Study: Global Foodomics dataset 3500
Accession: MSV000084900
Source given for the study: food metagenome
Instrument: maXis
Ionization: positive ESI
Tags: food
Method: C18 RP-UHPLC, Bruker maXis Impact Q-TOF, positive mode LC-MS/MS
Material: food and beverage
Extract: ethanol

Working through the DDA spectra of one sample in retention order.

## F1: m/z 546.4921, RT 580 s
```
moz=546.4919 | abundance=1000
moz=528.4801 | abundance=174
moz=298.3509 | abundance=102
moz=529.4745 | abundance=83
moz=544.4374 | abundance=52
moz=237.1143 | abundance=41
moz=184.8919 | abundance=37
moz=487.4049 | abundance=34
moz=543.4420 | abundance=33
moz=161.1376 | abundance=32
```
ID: No annotation.

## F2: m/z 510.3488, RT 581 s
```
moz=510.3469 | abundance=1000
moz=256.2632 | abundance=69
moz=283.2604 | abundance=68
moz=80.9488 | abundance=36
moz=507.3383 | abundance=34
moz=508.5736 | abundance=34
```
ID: Unknown.

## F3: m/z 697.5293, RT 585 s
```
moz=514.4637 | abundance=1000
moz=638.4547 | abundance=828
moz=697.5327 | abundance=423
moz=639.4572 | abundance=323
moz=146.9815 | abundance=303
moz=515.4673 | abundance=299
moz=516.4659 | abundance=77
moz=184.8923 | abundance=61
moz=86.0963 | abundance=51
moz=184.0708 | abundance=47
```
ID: [M+Na]+ of SM 32:1;O2, C37H75N2O6P. Confidence 0.96.
Annotated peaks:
  m/z 697.5327 C37H75N2NaO6P+ precursor
  m/z 146.9815 C2H5NaO4P+
  m/z 86.0963 C5H12N+

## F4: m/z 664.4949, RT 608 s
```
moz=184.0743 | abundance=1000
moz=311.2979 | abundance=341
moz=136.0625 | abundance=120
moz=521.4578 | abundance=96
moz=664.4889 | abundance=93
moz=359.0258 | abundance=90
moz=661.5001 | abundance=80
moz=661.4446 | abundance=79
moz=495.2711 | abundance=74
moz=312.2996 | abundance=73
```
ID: phosphatidylcholine; PC 27:0; C35H70NO8P; [M+H]+.
Annotated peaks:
  m/z 664.4889 C35H71NO8P+ precursor
  m/z 521.4578 C33H61O4+

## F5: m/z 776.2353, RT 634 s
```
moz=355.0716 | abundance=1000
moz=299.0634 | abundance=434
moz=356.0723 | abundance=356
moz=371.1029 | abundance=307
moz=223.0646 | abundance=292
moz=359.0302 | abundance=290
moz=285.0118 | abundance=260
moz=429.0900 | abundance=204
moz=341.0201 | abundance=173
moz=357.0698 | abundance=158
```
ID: Unassigned.

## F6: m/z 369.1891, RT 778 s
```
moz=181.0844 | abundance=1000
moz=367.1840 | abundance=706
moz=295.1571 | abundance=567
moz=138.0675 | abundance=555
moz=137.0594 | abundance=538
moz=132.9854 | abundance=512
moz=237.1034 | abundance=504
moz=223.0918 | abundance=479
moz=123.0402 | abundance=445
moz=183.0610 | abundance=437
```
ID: No annotation.

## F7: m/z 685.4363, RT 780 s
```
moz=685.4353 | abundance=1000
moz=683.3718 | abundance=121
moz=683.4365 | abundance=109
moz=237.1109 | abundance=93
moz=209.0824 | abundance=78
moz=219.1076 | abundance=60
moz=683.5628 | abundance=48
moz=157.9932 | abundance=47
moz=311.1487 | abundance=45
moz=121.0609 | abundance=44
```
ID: Not annotated.

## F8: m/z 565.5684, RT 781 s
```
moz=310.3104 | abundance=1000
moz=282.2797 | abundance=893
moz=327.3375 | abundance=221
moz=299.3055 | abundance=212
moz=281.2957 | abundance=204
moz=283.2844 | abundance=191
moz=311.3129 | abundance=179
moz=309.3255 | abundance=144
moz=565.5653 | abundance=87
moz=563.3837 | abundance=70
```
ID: Ion C36H73N2O2+, likely [M+H]+ of C36H72N2O2; structure open. Likely class: Fatty Acyls. Confidence 0.98.
Candidates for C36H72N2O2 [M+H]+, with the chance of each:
  N-[2-(hexadecanoylamino)ethyl]octadecanamide, CCCCCCCCCCCCCCCCCC(=O)NCCNC(=O)CCCCCCCCCCCCCCC (53%)
  other (47%)
Annotated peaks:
  m/z 565.5653 C36H73N2O2+ precursor
  m/z 327.3375 C20H43N2O+
  m/z 310.3104 C20H40NO+
  m/z 309.3255 C20H41N2+
  m/z 299.3055 C18H39N2O+
  m/z 282.2797 C18H36NO+
  m/z 281.2957 C18H37N2+
